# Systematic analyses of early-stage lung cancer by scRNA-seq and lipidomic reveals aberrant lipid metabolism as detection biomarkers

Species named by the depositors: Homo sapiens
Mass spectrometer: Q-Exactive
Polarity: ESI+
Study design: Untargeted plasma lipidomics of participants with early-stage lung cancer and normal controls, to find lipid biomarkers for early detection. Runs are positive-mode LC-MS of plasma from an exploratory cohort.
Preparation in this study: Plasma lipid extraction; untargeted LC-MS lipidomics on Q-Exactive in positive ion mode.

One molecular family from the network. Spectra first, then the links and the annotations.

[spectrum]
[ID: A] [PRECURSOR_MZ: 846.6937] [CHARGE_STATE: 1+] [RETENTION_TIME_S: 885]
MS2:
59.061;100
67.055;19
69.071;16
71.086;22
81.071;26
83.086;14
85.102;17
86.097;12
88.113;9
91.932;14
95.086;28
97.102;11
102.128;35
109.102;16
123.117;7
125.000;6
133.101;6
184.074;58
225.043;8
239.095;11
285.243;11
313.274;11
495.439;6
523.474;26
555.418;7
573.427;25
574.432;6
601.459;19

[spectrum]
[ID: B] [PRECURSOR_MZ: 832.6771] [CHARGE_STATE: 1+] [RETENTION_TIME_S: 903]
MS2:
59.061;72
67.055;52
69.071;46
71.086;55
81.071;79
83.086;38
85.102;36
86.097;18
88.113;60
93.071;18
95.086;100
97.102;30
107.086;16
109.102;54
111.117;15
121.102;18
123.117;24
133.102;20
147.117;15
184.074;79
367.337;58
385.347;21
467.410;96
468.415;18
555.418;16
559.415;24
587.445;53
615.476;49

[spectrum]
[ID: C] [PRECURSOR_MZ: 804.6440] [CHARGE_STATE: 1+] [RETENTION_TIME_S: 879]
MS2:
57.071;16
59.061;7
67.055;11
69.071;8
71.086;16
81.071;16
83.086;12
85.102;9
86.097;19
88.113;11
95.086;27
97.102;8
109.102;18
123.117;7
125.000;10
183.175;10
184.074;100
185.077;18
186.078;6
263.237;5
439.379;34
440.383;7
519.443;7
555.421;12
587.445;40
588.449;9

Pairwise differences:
B = C +C2H4 (28.033)
A = B +CH2 (14.017)

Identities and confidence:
B: Peaks explained: 467.410 C29H55O4+, 95.086 C7H11+, 88.113 C5H14N+, 81.071 C6H9+. PC 39:0, C47H94NO8P, [M+H]+; phosphatidylcholine by its class-specific fragments.
C: Main product ions: 587.445 C33H64O6P+, 439.379 C27H51O4+, 95.086 C7H11+. [M+H]+ of PC 37:0, C45H90NO8P (rule-based lipid annotation).
A: Lipid: PC 40:0 (C48H96NO8P, [M+H]+).
